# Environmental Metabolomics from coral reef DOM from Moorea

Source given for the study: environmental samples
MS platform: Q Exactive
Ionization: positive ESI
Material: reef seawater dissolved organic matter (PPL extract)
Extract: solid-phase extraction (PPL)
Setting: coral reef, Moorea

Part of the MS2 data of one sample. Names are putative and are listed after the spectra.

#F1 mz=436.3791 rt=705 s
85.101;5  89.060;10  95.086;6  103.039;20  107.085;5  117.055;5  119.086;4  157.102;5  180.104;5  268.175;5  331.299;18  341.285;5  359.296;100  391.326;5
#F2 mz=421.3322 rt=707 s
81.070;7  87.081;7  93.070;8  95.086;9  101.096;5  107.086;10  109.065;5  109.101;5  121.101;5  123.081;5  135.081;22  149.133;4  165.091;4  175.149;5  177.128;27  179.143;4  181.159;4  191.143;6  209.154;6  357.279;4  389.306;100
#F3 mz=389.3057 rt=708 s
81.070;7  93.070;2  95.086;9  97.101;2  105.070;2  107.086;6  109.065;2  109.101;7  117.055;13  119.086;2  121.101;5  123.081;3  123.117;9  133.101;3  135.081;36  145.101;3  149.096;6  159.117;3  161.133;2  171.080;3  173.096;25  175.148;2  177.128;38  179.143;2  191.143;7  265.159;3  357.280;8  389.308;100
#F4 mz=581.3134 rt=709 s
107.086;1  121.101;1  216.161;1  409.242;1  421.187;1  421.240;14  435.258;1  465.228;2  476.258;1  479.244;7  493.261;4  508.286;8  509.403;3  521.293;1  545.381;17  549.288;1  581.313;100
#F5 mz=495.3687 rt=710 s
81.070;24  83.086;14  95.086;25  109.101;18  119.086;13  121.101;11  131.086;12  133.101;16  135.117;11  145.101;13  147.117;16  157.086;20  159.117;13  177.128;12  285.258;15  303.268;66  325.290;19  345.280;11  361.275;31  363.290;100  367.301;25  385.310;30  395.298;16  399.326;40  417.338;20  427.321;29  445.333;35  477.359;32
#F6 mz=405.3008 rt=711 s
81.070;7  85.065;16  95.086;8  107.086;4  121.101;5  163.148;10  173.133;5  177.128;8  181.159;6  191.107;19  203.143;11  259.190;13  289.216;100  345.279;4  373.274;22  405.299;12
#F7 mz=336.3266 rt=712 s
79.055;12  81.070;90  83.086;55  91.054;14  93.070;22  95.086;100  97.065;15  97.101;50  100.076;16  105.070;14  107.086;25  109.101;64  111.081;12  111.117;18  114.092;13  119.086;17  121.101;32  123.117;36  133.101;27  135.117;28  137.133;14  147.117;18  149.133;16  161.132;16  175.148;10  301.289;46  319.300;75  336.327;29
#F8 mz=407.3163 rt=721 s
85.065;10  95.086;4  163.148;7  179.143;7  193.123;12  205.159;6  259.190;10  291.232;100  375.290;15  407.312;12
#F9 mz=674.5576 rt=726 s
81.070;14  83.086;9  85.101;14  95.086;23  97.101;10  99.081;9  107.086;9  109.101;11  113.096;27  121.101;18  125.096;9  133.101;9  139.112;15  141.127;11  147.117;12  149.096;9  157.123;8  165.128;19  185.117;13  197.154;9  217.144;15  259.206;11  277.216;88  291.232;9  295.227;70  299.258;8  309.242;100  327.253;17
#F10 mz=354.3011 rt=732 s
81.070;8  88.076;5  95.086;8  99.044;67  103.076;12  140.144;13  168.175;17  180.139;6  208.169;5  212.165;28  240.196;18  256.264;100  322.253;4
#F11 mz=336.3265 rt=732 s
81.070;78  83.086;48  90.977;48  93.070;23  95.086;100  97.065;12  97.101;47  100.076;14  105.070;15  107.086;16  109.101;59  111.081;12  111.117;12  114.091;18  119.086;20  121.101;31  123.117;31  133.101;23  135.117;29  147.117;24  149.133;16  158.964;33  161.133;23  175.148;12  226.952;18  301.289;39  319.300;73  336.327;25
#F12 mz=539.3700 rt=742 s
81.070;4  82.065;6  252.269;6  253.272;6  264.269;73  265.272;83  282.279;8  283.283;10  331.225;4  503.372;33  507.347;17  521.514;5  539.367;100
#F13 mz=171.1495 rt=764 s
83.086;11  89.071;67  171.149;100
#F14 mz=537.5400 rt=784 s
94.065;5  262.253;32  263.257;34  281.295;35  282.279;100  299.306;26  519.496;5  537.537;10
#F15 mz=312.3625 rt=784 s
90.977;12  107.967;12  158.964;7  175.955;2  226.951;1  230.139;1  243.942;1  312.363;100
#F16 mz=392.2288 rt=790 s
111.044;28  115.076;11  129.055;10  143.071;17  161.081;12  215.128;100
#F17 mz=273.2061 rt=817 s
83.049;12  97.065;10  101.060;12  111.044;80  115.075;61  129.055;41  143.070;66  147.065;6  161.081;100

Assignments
F1 (436.3791): Tentative composition C27H50NO3+.
Peak assignments: m/z 359.296 C24H39O2+ (loss of C3H11NO); m/z 331.299 C23H39O+; m/z 157.102 C12H13+; m/z 119.086 C9H11+; m/z 117.055 C5H9O3+; m/z 107.085 C8H11+; m/z 103.039 C4H7O3+; m/z 95.086 C7H11+; m/z 85.101 C6H13+
F2 (421.3322): Ion formula C26H45O4+; adduct and structure open.
Peak assignments: m/z 389.306 C25H41O3+ (loss of CH4O); m/z 357.279 C24H37O2+ (loss of C2H8O2); m/z 209.154 C13H21O2+; m/z 191.143 C13H19O+; m/z 181.159 C12H21O+; m/z 179.143 C12H19O+; m/z 177.128 C12H17O+; m/z 175.149 C13H19+; m/z 165.091 C10H13O2+; m/z 149.133 C11H17+; m/z 135.081 C9H11O+; m/z 123.081 C8H11O+; m/z 121.101 C9H13+; m/z 109.101 C8H13+; m/z 109.065 C7H9O+; m/z 107.086 C8H11+; m/z 101.096 C6H13O+; m/z 95.086 C7H11+; m/z 93.070 C7H9+; m/z 87.081 C5H11O+; m/z 81.070 C6H9+
F3 (389.3057): Unassigned.
F4 (581.3134): No confident match or formula.
F5 (495.3687): Likely formula C29H50O6 ([M+H]+, ion C29H51O6+).
Peak assignments: m/z 477.359 C29H49O5+ (loss of H2O); m/z 445.333 C28H45O4+ (loss of CH6O2); m/z 427.321 C28H43O3+ (loss of CH8O3); m/z 417.338 C27H45O3+ (loss of C2H6O3); m/z 399.326 C27H43O2+ (loss of C2H8O4); m/z 385.310 C26H41O2+; m/z 367.301 C26H39O+; m/z 363.290 C23H39O3+; m/z 361.275 C23H37O3+; m/z 303.268 C21H35O+; m/z 285.258 C21H33+; m/z 177.128 C12H17O+; m/z 159.117 C12H15+; m/z 157.086 C8H13O3+; m/z 147.117 C11H15+; m/z 145.101 C11H13+; m/z 135.117 C10H15+; m/z 133.101 C10H13+; m/z 131.086 C10H11+; m/z 121.101 C9H13+; m/z 119.086 C9H11+; m/z 109.101 C8H13+; m/z 95.086 C7H11+; m/z 83.086 C6H11+; m/z 81.070 C6H9+
F6 (405.3008): Ion formula C25H41O4+; adduct and structure open.
Peak assignments: m/z 405.299 C25H41O4+ precursor; m/z 373.274 C24H37O3+ (loss of CH4O); m/z 345.279 C23H37O2+ (loss of C2H4O2); m/z 289.216 C19H29O2+; m/z 259.190 C14H27O4+; m/z 203.143 C14H19O+; m/z 191.107 C12H15O2+; m/z 181.159 C12H21O+; m/z 177.128 C12H17O+; m/z 173.133 C13H17+; m/z 163.148 C12H19+; m/z 121.101 C9H13+; m/z 107.086 C8H11+; m/z 95.086 C7H11+; m/z 85.065 C5H9O+; m/z 81.070 C6H9+
F7 (336.3266): Likely formula C22H41NO ([M+H]+, ion C22H42NO+).
Peak assignments: m/z 336.327 C22H42NO+ precursor; m/z 319.300 C22H39O+ (loss of NH3); m/z 301.289 C22H37+ (loss of H2O + NH3); m/z 175.148 C13H19+; m/z 161.132 C12H17+; m/z 149.133 C11H17+; m/z 147.117 C11H15+; m/z 137.133 C10H17+; m/z 135.117 C10H15+; m/z 133.101 C10H13+; m/z 123.117 C9H15+; m/z 121.101 C9H13+; m/z 119.086 C9H11+; m/z 114.092 C6H12NO+; m/z 111.117 C8H15+; m/z 111.081 C7H11O+; m/z 109.101 C8H13+; m/z 107.086 C8H11+; m/z 105.070 C8H9+; m/z 100.076 C5H10NO+; m/z 97.101 C7H13+; m/z 97.065 C6H9O+; m/z 95.086 C7H11+; m/z 93.070 C7H9+; m/z 91.054 C7H7+; m/z 83.086 C6H11+; m/z 81.070 C6H9+; m/z 79.055 C6H7+
F8 (407.3163): Ion formula C25H43O4+; adduct and structure open.
Peak assignments: m/z 407.312 C25H43O4+ precursor; m/z 375.290 C24H39O3+ (loss of CH4O); m/z 291.232 C19H31O2+; m/z 259.190 C14H27O4+; m/z 205.159 C14H21O+; m/z 193.123 C12H17O2+; m/z 179.143 C12H19O+; m/z 163.148 C12H19+; m/z 95.086 C7H11+; m/z 85.065 C5H9O+
F9 (674.5576): Ion formula C38H76NO8+; adduct and structure open.
Peak assignments: m/z 327.253 C19H35O4+; m/z 309.242 C19H33O3+; m/z 299.258 C18H35O3+; m/z 295.227 C18H31O3+; m/z 291.232 C19H31O2+; m/z 277.216 C18H29O2+; m/z 259.206 C18H27O+; m/z 217.144 C11H21O4+; m/z 197.154 C12H21O2+; m/z 185.117 C10H17O3+; m/z 165.128 C11H17O+; m/z 157.123 C9H17O2+; m/z 149.096 C10H13O+; m/z 147.117 C11H15+; m/z 141.127 C9H17O+; m/z 139.112 C9H15O+; m/z 133.101 C10H13+; m/z 125.096 C8H13O+; m/z 121.101 C9H13+; m/z 113.096 C7H13O+; m/z 109.101 C8H13+; m/z 107.086 C8H11+; m/z 99.081 C6H11O+; m/z 97.101 C7H13+; m/z 95.086 C7H11+; m/z 85.101 C6H13+; m/z 83.086 C6H11+; m/z 81.070 C6H9+
F10 (354.3011): Not annotated.
F11 (336.3265): Likely formula C22H41NO ([M+H]+, ion C22H42NO+).
Peak assignments: m/z 336.327 C22H42NO+ precursor; m/z 319.300 C22H39O+ (loss of NH3); m/z 301.289 C22H37+ (loss of H2O + NH3); m/z 175.148 C13H19+; m/z 161.133 C12H17+; m/z 149.133 C11H17+; m/z 147.117 C11H15+; m/z 135.117 C10H15+; m/z 133.101 C10H13+; m/z 123.117 C9H15+; m/z 121.101 C9H13+; m/z 119.086 C9H11+; m/z 114.091 C6H12NO+; m/z 111.117 C8H15+; m/z 111.081 C7H11O+; m/z 109.101 C8H13+; m/z 107.086 C8H11+; m/z 105.070 C8H9+; m/z 100.076 C5H10NO+; m/z 97.101 C7H13+; m/z 97.065 C6H9O+; m/z 95.086 C7H11+; m/z 93.070 C7H9+; m/z 83.086 C6H11+; m/z 81.070 C6H9+
F12 (539.3700): Not annotated.
F13 (171.1495): Likely formula C9H18N2O ([M+H]+, ion C9H19N2O+).
Peak assignments: m/z 171.149 C9H19N2O+ precursor; m/z 89.071 C3H9N2O+ (loss of C6H10); m/z 83.086 C6H11+ (loss of C3H8N2O)
F14 (537.5400): Not annotated.
F15 (312.3625): No confident match or formula.
F16 (392.2288): Likely formula C18H30O8 ([M+NH4]+, ion C18H34NO8+).
Possible structures for C18H30O8 [M+NH4]+ (probability): COC(=O)CCCCC(=O)OCCCCOC(=O)CCCCC(=O)OC (16%); not listed (84%)
Peak assignments: m/z 215.128 C11H19O4+; m/z 161.081 C7H13O4+; m/z 143.071 C7H11O3+; m/z 129.055 C6H9O3+; m/z 115.076 C6H11O2+; m/z 111.044 C6H7O2+
F17 (273.2061): Likely formula C15H28O4 ([M+H]+, ion C15H29O4+).
Peak assignments: m/z 161.081 C7H13O4+; m/z 147.065 C6H11O4+; m/z 143.070 C7H11O3+; m/z 129.055 C6H9O3+; m/z 115.075 C6H11O2+; m/z 111.044 C6H7O2+; m/z 101.060 C5H9O2+; m/z 97.065 C6H9O+; m/z 83.049 C5H7O+
